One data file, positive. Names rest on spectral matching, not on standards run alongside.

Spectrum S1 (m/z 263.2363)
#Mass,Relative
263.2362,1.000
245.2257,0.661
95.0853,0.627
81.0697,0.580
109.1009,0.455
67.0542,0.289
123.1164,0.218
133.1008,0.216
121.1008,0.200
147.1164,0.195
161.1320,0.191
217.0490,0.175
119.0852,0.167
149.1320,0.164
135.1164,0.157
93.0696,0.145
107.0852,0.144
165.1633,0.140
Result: The ion is C18H31O+. Class: Fatty Acyls. Estimated probability 1.00. RT 0.0 min.
Peak formulas, by exact mass: 263.2362 = precursor; 245.2257 = C18H29+ loss of H2O; 165.1633 = C12H21+ loss of C6H10O; 161.1320 = C12H17+ loss of C6H14O; 149.1320 = C11H17+ loss of C7H14O; 147.1164 = C11H15+ loss of C7H16O; 135.1164 = C10H15+ loss of C8H16O; 133.1008 = C10H13+ loss of C8H18O; 123.1164 = C9H15+ loss of C9H16O; 119.0852 = C9H11+ loss of C9H20O; 109.1009 = C8H13+ loss of C10H18O; 107.0852 = C8H11+ loss of C10H20O; 95.0853 = C7H11+ loss of C11H20O; 93.0696 = C7H9+ loss of C11H22O; 81.0697 = C6H9+ loss of C12H22O; 67.0542 = C5H7+ loss of C13H24O

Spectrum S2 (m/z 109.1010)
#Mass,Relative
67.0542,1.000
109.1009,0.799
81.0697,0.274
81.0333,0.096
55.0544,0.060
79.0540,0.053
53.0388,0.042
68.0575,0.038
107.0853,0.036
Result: The ion is C8H13+. Estimated probability 1.00. RT 0.1 min.
Peak formulas, by exact mass: 109.1009 = precursor; 81.0697 = C6H9+ loss of C2H4; 79.0540 = C6H7+ loss of C2H6; 67.0542 = C5H7+ loss of C3H6; 55.0544 = C4H7+ loss of C4H6; 53.0388 = C4H5+ loss of C4H8

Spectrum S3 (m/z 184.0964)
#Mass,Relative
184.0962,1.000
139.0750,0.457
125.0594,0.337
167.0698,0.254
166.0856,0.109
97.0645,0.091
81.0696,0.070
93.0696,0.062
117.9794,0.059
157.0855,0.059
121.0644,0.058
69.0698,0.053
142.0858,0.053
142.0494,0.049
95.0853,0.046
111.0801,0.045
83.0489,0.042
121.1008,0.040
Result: The ion is C9H14NO3+. Estimated probability 1.00. RT 0.1 min.
Peak formulas, by exact mass: 184.0962 = precursor; 167.0698 = C9H11O3+ loss of NH3; 166.0856 = C9H12NO2+ loss of H2O; 157.0855 = C8H13O3+ loss of HCN; 142.0858 = C7H12NO2+ loss of C2H2O; 142.0494 = C6H8NO3+ loss of C3H6; 139.0750 = C8H11O2+ loss of CH3NO; 125.0594 = C7H9O2+ loss of C2H5NO; 121.0644 = C8H9O+ loss of CH5NO2; 111.0801 = C7H11O+ loss of C2H3NO2; 97.0645 = C6H9O+ loss of C3H5NO2; 95.0853 = C7H11+ loss of C2H3NO3; 93.0696 = C7H9+ loss of C2H5NO3; 83.0489 = C5H7O+ loss of C4H7NO2; 81.0696 = C6H9+ loss of C3H5NO3; 69.0698 = C5H9+ loss of C4H5NO3

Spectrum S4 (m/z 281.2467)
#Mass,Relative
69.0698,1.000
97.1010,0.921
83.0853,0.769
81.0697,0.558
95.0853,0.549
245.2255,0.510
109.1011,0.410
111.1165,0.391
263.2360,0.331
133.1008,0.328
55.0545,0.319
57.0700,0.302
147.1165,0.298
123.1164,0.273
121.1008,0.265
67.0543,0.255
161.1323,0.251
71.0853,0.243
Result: The ion is C18H33O2+. Class: Fatty Acyls. Estimated probability 1.00. RT 0.2 min.
Peak formulas, by exact mass: 263.2360 = C18H31O+ loss of H2O; 245.2255 = C18H29+ loss of 2 H2O; 147.1165 = C11H15+ loss of C7H18O2; 133.1008 = C10H13+ loss of C8H20O2; 123.1164 = C9H15+ loss of C9H18O2; 111.1165 = C8H15+ loss of C10H18O2; 109.1011 = C8H13+ loss of C10H20O2; 97.1010 = C7H13+ loss of C11H20O2; 95.0853 = C7H11+ loss of C11H22O2; 83.0853 = C6H11+ loss of C12H22O2; 81.0697 = C6H9+; 71.0853 = C5H11+; 69.0698 = C5H9+; 67.0543 = C5H7+; 57.0700 = C4H9+; 55.0545 = C4H7+

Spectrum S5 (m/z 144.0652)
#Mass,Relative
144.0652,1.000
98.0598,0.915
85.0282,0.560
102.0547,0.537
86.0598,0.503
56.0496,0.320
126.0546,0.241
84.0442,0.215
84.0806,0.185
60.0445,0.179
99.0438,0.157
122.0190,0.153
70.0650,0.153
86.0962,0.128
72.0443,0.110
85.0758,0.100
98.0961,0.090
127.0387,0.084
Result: The ion is C6H10NO3+. Possibly formed in the source. Estimated probability 0.99. RT 0.4 min.
Peak formulas, by exact mass: 144.0652 = precursor; 127.0387 = C6H7O3+ loss of NH3; 126.0546 = C6H8NO2+ loss of H2O; 102.0547 = C4H8NO2+ loss of C2H2O; 99.0438 = C5H7O2+ loss of CH3NO; 98.0598 = C5H8NO+ loss of CH2O2; 86.0598 = C4H8NO+ loss of C2H2O2; 85.0282 = C4H5O2+ loss of C2H5NO; 84.0442 = C4H6NO+ loss of C2H4O2; 72.0443 = C3H6NO+ loss of C3H4O2; 70.0650 = C4H8N+ loss of C2H2O3; 60.0445 = C2H6NO+ loss of C4H4O2; 56.0496 = C3H6N+ loss of C3H4O3

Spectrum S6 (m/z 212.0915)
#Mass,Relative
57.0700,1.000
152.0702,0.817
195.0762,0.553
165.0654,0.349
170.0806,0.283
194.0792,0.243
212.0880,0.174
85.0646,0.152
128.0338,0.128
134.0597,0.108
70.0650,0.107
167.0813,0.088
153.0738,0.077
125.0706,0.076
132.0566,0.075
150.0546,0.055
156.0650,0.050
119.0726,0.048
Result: The ion is C10H14NO4+. Estimated probability 0.99. RT 0.4 min.
Peak formulas, by exact mass: 170.0806 = C8H12NO3+ loss of C2H2O; 156.0650 = C7H10NO3+ loss of C3H4O; 152.0702 = C8H10NO2+ loss of C2H4O2; 150.0546 = C8H8NO2+ loss of C2H6O2; 134.0597 = C8H8NO+ loss of C2H6O3; 128.0338 = C5H6NO3+ loss of C5H8O; 85.0646 = C5H9O+ loss of C5H5NO3; 70.0650 = C4H8N+ loss of C6H6O4; 57.0700 = C4H9+ loss of C6H5NO4

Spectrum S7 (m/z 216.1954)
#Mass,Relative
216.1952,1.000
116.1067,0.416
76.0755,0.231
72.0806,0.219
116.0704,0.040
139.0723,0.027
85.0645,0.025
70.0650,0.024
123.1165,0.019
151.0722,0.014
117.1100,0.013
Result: C12H26NO2+; most likely C12H25NO2 as [M+H]+. No structure assigned. Estimated probability 0.95. RT 0.5 min.
Peak formulas, by exact mass: 216.1952 = precursor; 123.1165 = C9H15+ loss of C3H11NO2; 116.1067 = C6H14NO+ loss of C6H12O; 116.0704 = C5H10NO2+ loss of C7H16; 85.0645 = C5H9O+ loss of C7H17NO; 76.0755 = C3H10NO+ loss of C9H16O; 72.0806 = C4H10N+ loss of C8H16O2; 70.0650 = C4H8N+ loss of C8H18O2
Possible structures for C12H25NO2 [M+H]+ (probability): 1-(2-hydroxypropyl)-2,2,6,6-tetramethylpiperidin-4-ol, CC(O)CN1C(C)(C)CC(O)CC1(C)C: 0.30; 1-(3-hydroxypropyl)-2,2,6,6-tetramethylpiperidin-4-ol, CC1(C)CC(O)CC(C)(C)N1CCCO (in silico): 0.08; 1-(2-methoxyethyl)-2,2,6,6-tetramethylpiperidin-4-ol, COCCN1C(C)(C)CC(O)CC1(C)C: 0.04; none of these: 0.58

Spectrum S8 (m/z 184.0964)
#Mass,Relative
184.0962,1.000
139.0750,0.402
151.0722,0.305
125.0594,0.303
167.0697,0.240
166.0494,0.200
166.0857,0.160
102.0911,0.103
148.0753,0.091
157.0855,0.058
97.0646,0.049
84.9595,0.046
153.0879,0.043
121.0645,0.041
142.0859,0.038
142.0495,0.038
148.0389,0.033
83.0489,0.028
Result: The ion is C9H14NO3+. Estimated probability 0.91. RT 0.5 min.
Peak formulas, by exact mass: 184.0962 = precursor; 167.0697 = C9H11O3+ loss of NH3; 166.0857 = C9H12NO2+ loss of H2O; 157.0855 = C8H13O3+ loss of HCN; 148.0753 = C9H10NO+ loss of 2 H2O; 142.0859 = C7H12NO2+ loss of C2H2O; 142.0495 = C6H8NO3+ loss of C3H6; 139.0750 = C8H11O2+ loss of CH3NO; 125.0594 = C7H9O2+ loss of C2H5NO; 121.0645 = C8H9O+ loss of CH5NO2; 102.0911 = C5H12NO+ loss of C4H2O2; 97.0646 = C6H9O+ loss of C3H5NO2; 83.0489 = C5H7O+ loss of C4H7NO2

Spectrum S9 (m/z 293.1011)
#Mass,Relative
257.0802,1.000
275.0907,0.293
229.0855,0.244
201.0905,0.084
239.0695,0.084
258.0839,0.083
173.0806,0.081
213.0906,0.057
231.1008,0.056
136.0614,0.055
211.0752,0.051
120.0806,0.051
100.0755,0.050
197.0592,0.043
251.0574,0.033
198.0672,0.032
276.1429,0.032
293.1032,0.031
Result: Tentative: Altenuene (C15H16O6, [M+H]+), c12cc(OC)cc(O)c1C(=O)OC1(C)CC(O)C(O)C=C21, or a close isomer. (Benzopyrans). RT 0.5 min.
Peak formulas, by exact mass: 293.1032 = precursor; 275.0907 = C15H15O5+ loss of H2O; 257.0802 = C15H13O4+ loss of 2 H2O; 239.0695 = C15H11O3+ loss of 3 H2O; 231.1008 = C14H15O3+ loss of CH2O3; 229.0855 = C14H13O3+ loss of CH2O2 + H2O; 213.0906 = C14H13O2+ loss of CH4O4; 211.0752 = C14H11O2+ loss of CH6O4; 201.0905 = C13H13O2+ loss of C2H4O4; 197.0592 = C13H9O2+ loss of C2H8O4

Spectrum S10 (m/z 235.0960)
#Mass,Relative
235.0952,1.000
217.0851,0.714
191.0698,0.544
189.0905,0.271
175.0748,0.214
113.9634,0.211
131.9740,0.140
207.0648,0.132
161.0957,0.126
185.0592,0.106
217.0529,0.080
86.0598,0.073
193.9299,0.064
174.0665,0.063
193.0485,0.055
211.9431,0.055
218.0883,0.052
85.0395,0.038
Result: C13H15O4+; most likely C13H14O4 as [M+H]+. No structure assigned. Estimated probability 0.83. RT 0.5 min.
Peak formulas, by exact mass: 235.0952 = precursor; 217.0851 = C13H13O3+ loss of H2O; 207.0648 = C11H11O4+ loss of C2H4; 193.0485 = C10H9O4+ loss of C3H6; 191.0698 = C11H11O3+ loss of C2H4O; 189.0905 = C12H13O2+ loss of CH2O2; 185.0592 = C12H9O2+ loss of CH6O2; 175.0748 = C11H11O2+ loss of C2H4O2; 161.0957 = C11H13O+ loss of C2H2O3

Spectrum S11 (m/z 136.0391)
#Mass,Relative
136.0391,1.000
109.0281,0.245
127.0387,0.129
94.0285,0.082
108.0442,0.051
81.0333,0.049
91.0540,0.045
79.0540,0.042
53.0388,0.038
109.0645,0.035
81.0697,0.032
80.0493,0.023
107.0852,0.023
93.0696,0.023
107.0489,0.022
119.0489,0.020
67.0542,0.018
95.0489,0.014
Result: The ion is C7H6NO2+. Estimated probability 0.98. RT 0.7 min.
Peak formulas, by exact mass: 136.0391 = precursor; 109.0281 = C6H5O2+ loss of HCN; 108.0442 = C6H6NO+ loss of CO; 94.0285 = C5H4NO+ loss of C2H2O; 81.0333 = C5H5O+ loss of C2HNO; 80.0493 = C5H6N+ loss of C2O2; 53.0388 = C4H5+ loss of C3HNO2

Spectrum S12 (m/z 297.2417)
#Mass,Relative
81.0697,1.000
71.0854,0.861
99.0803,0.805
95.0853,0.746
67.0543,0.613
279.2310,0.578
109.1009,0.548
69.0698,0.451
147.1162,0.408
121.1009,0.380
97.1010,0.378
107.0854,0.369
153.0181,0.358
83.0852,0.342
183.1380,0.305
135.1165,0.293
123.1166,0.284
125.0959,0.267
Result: The ion is C18H33O3+. Estimated probability 1.00. RT 0.8 min.
Peak formulas, by exact mass: 279.2310 = C18H31O2+ loss of H2O; 183.1380 = C11H19O2+ loss of C7H14O; 147.1162 = C11H15+ loss of C7H18O3; 135.1165 = C10H15+ loss of C8H18O3; 125.0959 = C8H13O+ loss of C10H20O2; 123.1166 = C9H15+ loss of C9H18O3; 109.1009 = C8H13+ loss of C10H20O3; 107.0854 = C8H11+ loss of C10H22O3; 99.0803 = C6H11O+ loss of C12H22O2; 97.1010 = C7H13+; 95.0853 = C7H11+; 83.0852 = C6H11+; 81.0697 = C6H9+; 71.0854 = C5H11+; 69.0698 = C5H9+; 67.0543 = C5H7+

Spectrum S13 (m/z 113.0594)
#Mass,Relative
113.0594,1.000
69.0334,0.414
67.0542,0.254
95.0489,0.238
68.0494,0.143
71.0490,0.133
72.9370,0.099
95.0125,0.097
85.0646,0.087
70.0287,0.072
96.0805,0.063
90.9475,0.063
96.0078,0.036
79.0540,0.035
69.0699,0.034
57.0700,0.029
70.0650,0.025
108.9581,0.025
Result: The ion is C6H9O2+. Estimated probability 1.00. RT 0.8 min.
Peak formulas, by exact mass: 113.0594 = precursor; 95.0489 = C6H7O+ loss of H2O; 85.0646 = C5H9O+ loss of CO; 71.0490 = C4H7O+ loss of C2H2O; 69.0699 = C5H9+ loss of CO2; 69.0334 = C4H5O+ loss of C2H4O; 67.0542 = C5H7+ loss of CH2O2; 57.0700 = C4H9+ loss of C2O2
Possible structures for C6H10O3 [M+H-H2O]+ (probability): (Hydroxyethyl)methacrylate, C=C(C)C(=O)OCCO: 0.14; none of these: 0.86

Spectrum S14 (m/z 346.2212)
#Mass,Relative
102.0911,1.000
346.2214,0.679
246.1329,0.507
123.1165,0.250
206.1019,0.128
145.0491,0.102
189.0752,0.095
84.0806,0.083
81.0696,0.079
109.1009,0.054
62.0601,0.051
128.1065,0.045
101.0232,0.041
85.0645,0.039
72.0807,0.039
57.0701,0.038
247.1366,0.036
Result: C17H32NO6+; most likely C17H31NO6 as [M+H]+. No structure assigned. Estimated probability 0.99. RT 0.8 min.
Peak formulas, by exact mass: 346.2214 = precursor; 246.1329 = C11H20NO5+ loss of C6H12O; 206.1019 = C8H16NO5+ loss of C9H16O; 189.0752 = C8H13O5+ loss of C9H19NO; 145.0491 = C6H9O4+; 128.1065 = C7H14NO+; 123.1165 = C9H15+; 109.1009 = C8H13+; 102.0911 = C5H12NO+; 101.0232 = C4H5O3+; 84.0806 = C5H10N+; 81.0696 = C6H9+; 62.0601 = C2H8NO+
Possible structures for C17H31NO6 [M+H]+ (probability): CC1(C)CC(O)CC(C)(C)N1CCOC(=O)CCC(=O)OCCO (in silico): 0.16; COC(=O)CC(OCCN1C(C)(C)CC(O)CC1(C)C)C(=O)OC: 0.03; none of these: 0.81

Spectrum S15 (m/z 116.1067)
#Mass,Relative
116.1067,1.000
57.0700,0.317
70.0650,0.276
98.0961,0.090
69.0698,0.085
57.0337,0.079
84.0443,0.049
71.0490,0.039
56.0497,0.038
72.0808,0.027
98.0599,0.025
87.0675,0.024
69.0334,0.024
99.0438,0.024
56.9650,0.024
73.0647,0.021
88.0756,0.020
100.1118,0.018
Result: The ion is C6H14NO+. Estimated probability 1.00. RT 0.8 min.
Peak formulas, by exact mass: 116.1067 = precursor; 98.0961 = C6H12N+ loss of H2O; 88.0756 = C4H10NO+ loss of C2H4; 73.0647 = C4H9O+ loss of C2H5N; 72.0808 = C4H10N+ loss of C2H4O; 71.0490 = C4H7O+ loss of C2H7N; 70.0650 = C4H8N+ loss of C2H6O; 69.0698 = C5H9+ loss of CH5NO; 57.0700 = C4H9+ loss of C2H5NO; 57.0337 = C3H5O+ loss of C3H9N; 56.0497 = C3H6N+ loss of C3H8O

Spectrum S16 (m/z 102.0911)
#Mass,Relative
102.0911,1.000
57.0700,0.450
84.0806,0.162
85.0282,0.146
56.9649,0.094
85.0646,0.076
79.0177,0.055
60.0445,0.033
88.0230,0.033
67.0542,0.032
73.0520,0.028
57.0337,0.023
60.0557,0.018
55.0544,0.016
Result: The ion is C5H12NO+. Estimated probability 1.00. May be an in-source fragment of S14. RT 0.8 min.
Peak formulas, by exact mass: 102.0911 = precursor; 85.0646 = C5H9O+ loss of NH3; 84.0806 = C5H10N+ loss of H2O; 67.0542 = C5H7+ loss of H2O + NH3; 60.0445 = C2H6NO+ loss of C3H6; 57.0700 = C4H9+ loss of CH3NO; 57.0337 = C3H5O+ loss of C2H7N

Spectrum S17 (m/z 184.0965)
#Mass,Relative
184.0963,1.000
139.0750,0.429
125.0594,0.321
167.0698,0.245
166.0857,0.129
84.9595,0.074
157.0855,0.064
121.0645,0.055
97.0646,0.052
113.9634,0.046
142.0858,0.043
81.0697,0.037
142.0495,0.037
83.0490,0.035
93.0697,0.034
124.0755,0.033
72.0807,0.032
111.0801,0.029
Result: C9H14NO3+; most likely C9H13NO3 as [M+H]+. No structure assigned. Estimated probability 0.91. RT 0.9 min.
Peak formulas, by exact mass: 184.0963 = precursor; 167.0698 = C9H11O3+ loss of NH3; 166.0857 = C9H12NO2+ loss of H2O; 157.0855 = C8H13O3+ loss of HCN; 142.0858 = C7H12NO2+ loss of C2H2O; 142.0495 = C6H8NO3+ loss of C3H6; 139.0750 = C8H11O2+ loss of CH3NO; 125.0594 = C7H9O2+ loss of C2H5NO; 124.0755 = C7H10NO+ loss of C2H4O2; 121.0645 = C8H9O+ loss of CH5NO2; 111.0801 = C7H11O+ loss of C2H3NO2; 97.0646 = C6H9O+ loss of C3H5NO2; 93.0697 = C7H9+ loss of C2H5NO3; 83.0490 = C5H7O+ loss of C4H7NO2; 81.0697 = C6H9+ loss of C3H5NO3; 72.0807 = C4H10N+ loss of C5H4O3
Possible structures for C9H13NO3 [M+H]+ (probability): 3-Aipta, CC(=O)C1=C(O)C(C(C)C)NC1=O: 0.19; none of these: 0.81

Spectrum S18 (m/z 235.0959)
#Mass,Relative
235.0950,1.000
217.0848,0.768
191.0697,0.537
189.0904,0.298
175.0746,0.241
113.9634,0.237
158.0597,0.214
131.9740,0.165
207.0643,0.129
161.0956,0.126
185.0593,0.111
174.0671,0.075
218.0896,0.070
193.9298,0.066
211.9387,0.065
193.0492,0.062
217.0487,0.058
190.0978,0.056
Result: C13H15O4+; most likely C13H14O4 as [M+H]+. No structure assigned. Estimated probability 0.84. RT 0.9 min.
Peak formulas, by exact mass: 235.0950 = precursor; 217.0848 = C13H13O3+ loss of H2O; 207.0643 = C11H11O4+ loss of C2H4; 193.0492 = C10H9O4+ loss of C3H6; 191.0697 = C11H11O3+ loss of C2H4O; 189.0904 = C12H13O2+ loss of CH2O2; 185.0593 = C12H9O2+ loss of CH6O2; 175.0746 = C11H11O2+ loss of C2H4O2; 161.0956 = C11H13O+ loss of C2H2O3

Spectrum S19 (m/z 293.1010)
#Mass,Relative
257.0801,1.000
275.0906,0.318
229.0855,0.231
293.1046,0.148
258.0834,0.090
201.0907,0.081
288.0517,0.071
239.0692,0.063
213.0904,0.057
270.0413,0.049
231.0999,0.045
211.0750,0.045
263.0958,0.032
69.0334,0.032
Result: [M+H]+ of C15H16O6. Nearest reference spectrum Altenuene, OC1CC2(C)OC(=O)c3c(O)cc(OC)cc3C2=CC1O; the fit is partial, so an isomer is as likely. RT 0.9 min.
Peak formulas, by exact mass: 293.1046 = precursor; 275.0906 = C15H15O5+ loss of H2O; 257.0801 = C15H13O4+ loss of 2 H2O; 239.0692 = C15H11O3+ loss of 3 H2O; 229.0855 = C14H13O3+ loss of CH2O2 + H2O; 213.0904 = C14H13O2+ loss of CH4O4; 211.0750 = C14H11O2+ loss of CH6O4; 201.0907 = C13H13O2+ loss of C2H4O4; 69.0334 = C4H5O+

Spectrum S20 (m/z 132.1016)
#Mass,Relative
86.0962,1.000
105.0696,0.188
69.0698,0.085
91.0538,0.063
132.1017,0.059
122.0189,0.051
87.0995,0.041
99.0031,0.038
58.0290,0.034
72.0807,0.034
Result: C6H14NO2+; most likely C6H13NO2 as [M+H]+. No structure assigned. Class: Carboxylic acids and derivatives. Estimated probability 0.99. RT 0.9 min.
Peak formulas, by exact mass: 132.1017 = precursor; 86.0962 = C5H12N+ loss of CH2O2; 69.0698 = C5H9+ loss of CH5NO2
Possible structures for C6H13NO2 [M+H]+ (probability): Leucine, CC(C)CC(N)C(=O)O: 0.15; Isoleucine, CCC(C)C(N)C(=O)O: 0.04; Norleucine, CCCCC(N)C(=O)O: 0.04; none of these: 0.77

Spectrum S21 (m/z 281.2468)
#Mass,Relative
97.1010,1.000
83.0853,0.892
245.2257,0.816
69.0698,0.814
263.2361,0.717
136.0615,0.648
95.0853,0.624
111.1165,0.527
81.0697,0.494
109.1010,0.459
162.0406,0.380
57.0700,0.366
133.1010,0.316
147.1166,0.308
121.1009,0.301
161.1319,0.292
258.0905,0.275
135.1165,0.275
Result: The ion is C18H33O2+. Class: Fatty Acyls. Estimated probability 1.00. RT 0.9 min.
Peak formulas, by exact mass: 263.2361 = C18H31O+ loss of H2O; 245.2257 = C18H29+ loss of 2 H2O; 147.1166 = C11H15+ loss of C7H18O2; 135.1165 = C10H15+ loss of C8H18O2; 133.1010 = C10H13+ loss of C8H20O2; 111.1165 = C8H15+ loss of C10H18O2; 109.1010 = C8H13+ loss of C10H20O2; 97.1010 = C7H13+ loss of C11H20O2; 95.0853 = C7H11+ loss of C11H22O2; 83.0853 = C6H11+ loss of C12H22O2; 81.0697 = C6H9+; 69.0698 = C5H9+; 57.0700 = C4H9+

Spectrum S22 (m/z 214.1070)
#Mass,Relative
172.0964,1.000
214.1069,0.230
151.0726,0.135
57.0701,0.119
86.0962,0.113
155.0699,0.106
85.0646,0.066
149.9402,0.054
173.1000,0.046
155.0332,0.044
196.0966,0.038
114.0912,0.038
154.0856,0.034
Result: The ion is C10H16NO4+. Estimated probability 1.00. RT 1.0 min.
Peak formulas, by exact mass: 214.1069 = precursor; 172.0964 = C8H14NO3+ loss of C2H2O; 155.0699 = C8H11O3+ loss of C2H5NO; 155.0332 = C7H7O4+ loss of C3H9N; 86.0962 = C5H12N+ loss of C5H4O4; 85.0646 = C5H9O+ loss of C5H7NO3; 57.0701 = C4H9+ loss of C6H7NO4

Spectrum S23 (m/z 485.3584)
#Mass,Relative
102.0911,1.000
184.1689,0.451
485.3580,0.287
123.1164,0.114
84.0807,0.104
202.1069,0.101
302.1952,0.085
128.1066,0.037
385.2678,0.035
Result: C26H49N2O6+; most likely C26H48N2O6 as [M+H]+. No structure assigned. Class: Piperidines. Estimated probability 0.97. RT 1.0 min.
Peak formulas, by exact mass: 485.3580 = precursor; 302.1952 = C15H28NO5+ loss of C11H21NO; 202.1069 = C9H16NO4+; 184.1689 = C11H22NO+; 123.1164 = C9H15+; 102.0911 = C5H12NO+; 84.0807 = C5H10N+
Possible structures for C26H48N2O6 [M+H]+ (probability): CC1(C)CC(OC(=O)CCC(=O)OC2CC(C)(C)N(CCO)C(C)(C)C2)CC(C)(C)N1CCO: 0.49; CCON1C(C)(C)CC(OC(=O)CCC(=O)OC2CC(C)(C)N(OCC)C(C)(C)C2)CC1(C)C: 0.05; none of these: 0.46

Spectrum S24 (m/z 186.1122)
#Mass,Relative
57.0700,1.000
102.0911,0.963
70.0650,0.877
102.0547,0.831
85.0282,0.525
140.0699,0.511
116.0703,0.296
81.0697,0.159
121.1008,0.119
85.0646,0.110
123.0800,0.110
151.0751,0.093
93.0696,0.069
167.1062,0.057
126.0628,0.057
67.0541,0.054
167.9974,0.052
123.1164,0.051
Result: Best ion formula, uncertain: C9H16NO3+. Estimated probability 0.88. RT 1.0 min.
Peak formulas, by exact mass: 151.0751 = C9H11O2+ loss of H2O + NH3; 140.0699 = C7H10NO2+ loss of C2H6O; 123.0800 = C8H11O+ loss of CH5NO2; 116.0703 = C5H10NO2+ loss of C4H6O; 102.0911 = C5H12NO+ loss of C4H4O2; 102.0547 = C4H8NO2+ loss of C5H8O; 93.0696 = C7H9+ loss of C2H7NO3; 85.0646 = C5H9O+ loss of C4H7NO2; 85.0282 = C4H5O2+ loss of C5H11NO; 81.0697 = C6H9+ loss of C3H7NO3; 70.0650 = C4H8N+ loss of C5H8O3; 67.0541 = C5H7+ loss of C4H9NO3; 57.0700 = C4H9+ loss of C5H7NO3

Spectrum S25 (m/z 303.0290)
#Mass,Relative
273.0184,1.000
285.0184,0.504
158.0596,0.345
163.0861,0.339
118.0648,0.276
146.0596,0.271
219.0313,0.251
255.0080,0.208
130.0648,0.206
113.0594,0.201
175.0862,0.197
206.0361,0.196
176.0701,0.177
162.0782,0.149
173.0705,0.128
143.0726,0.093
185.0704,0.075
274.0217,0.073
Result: C12H13Cl2N2O3+; most likely C12H12Cl2N2O3 as [M+H]+. No structure assigned. Estimated probability 0.92. RT 1.0 min.
Peak formulas, by exact mass: 285.0184 = C12H11Cl2N2O2+ loss of H2O; 273.0184 = C11H11Cl2N2O2+ loss of CH2O; 255.0080 = C11H9Cl2N2O+ loss of CH4O2; 219.0313 = C11H8ClN2O+ loss of CH5ClO2; 206.0361 = C11H9ClNO+ loss of CH4ClNO2; 185.0704 = C11H9N2O+ loss of CH4Cl2O2; 176.0701 = C10H10NO2+ loss of C2H3Cl2NO; 175.0862 = C10H11N2O+ loss of C2H2Cl2O2; 173.0705 = C10H9N2O+ loss of C2H4Cl2O2; 163.0861 = C9H11N2O+ loss of C3H2Cl2O2; 162.0782 = C9H10N2O+•; 158.0596 = C10H8NO+ loss of C2H5Cl2NO2; 146.0596 = C9H8NO+ loss of C3H5Cl2NO2; 130.0648 = C9H8N+ loss of C3H5Cl2NO3; 118.0648 = C8H8N+ loss of C4H5Cl2NO3; 113.0594 = C6H9O2+ loss of C6H4Cl2N2O

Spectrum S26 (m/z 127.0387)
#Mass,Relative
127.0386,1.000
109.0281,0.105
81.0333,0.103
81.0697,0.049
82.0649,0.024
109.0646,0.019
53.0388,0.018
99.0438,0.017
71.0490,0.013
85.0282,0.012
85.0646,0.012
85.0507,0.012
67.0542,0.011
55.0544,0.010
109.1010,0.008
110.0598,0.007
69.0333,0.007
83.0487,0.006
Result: The ion is C6H7O3+. Estimated probability 1.00. RT 1.0 min.
Peak formulas, by exact mass: 127.0386 = precursor; 109.0281 = C6H5O2+ loss of H2O; 99.0438 = C5H7O2+ loss of CO; 85.0282 = C4H5O2+ loss of C2H2O; 83.0487 = C5H7O+ loss of CO2; 81.0333 = C5H5O+ loss of CH2O2; 71.0490 = C4H7O+ loss of C2O2; 69.0333 = C4H5O+ loss of C2H2O2; 55.0544 = C4H7+ loss of C2O3; 53.0388 = C4H5+ loss of C2H2O3

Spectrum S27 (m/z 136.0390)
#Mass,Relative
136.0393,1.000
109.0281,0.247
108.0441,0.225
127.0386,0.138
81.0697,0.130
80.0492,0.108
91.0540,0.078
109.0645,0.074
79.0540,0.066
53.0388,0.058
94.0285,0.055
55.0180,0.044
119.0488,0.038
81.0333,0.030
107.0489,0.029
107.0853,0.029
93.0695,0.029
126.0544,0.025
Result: The ion is C7H6NO2+. Estimated probability 0.98. RT 1.1 min.
Peak formulas, by exact mass: 136.0393 = precursor; 109.0281 = C6H5O2+ loss of HCN; 108.0441 = C6H6NO+ loss of CO; 94.0285 = C5H4NO+ loss of C2H2O; 81.0333 = C5H5O+ loss of C2HNO; 80.0492 = C5H6N+ loss of C2O2; 55.0180 = C3H3O+ loss of C4H3NO; 53.0388 = C4H5+ loss of C3HNO2

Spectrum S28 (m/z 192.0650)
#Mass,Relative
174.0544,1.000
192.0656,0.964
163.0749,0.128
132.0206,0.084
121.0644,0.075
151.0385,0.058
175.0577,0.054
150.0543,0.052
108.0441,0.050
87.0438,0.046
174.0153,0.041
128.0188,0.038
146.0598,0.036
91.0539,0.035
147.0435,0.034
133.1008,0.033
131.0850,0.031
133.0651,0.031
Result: The ion is C10H10NO3+. Estimated probability 1.00. RT 1.1 min.
Peak formulas, by exact mass: 192.0656 = precursor; 174.0544 = C10H8NO2+ loss of H2O; 151.0385 = C8H7O3+ loss of C2H3N; 150.0543 = C8H8NO2+ loss of C2H2O; 121.0644 = C8H9O+ loss of C2HNO2; 108.0441 = C6H6NO+ loss of C4H4O2; 87.0438 = C4H7O2+ loss of C6H3NO

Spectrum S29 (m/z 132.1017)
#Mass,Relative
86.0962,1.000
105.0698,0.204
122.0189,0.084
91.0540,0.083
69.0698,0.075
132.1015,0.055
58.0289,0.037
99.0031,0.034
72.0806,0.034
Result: C6H14NO2+; most likely C6H13NO2 as [M+H]+. No structure assigned. Class: Carboxylic acids and derivatives. Estimated probability 0.99. RT 1.1 min.
Peak formulas, by exact mass: 132.1015 = precursor; 86.0962 = C5H12N+ loss of CH2O2; 69.0698 = C5H9+ loss of CH5NO2
Possible structures for C6H13NO2 [M+H]+ (probability): Leucine, CC(C)CC(N)C(=O)O: 0.15; Isoleucine, CCC(C)C(N)C(=O)O: 0.04; Norleucine, CCCCC(N)C(=O)O: 0.04; none of these: 0.77

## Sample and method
Source: Alternaria
Instrument: Q Exactive
Preparation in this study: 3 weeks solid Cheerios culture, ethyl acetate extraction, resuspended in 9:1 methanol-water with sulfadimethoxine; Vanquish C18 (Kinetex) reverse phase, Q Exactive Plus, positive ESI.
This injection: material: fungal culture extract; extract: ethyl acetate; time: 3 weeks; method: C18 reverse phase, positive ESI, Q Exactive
Project: Chemical and Genetic Fungal Diversity
Accession: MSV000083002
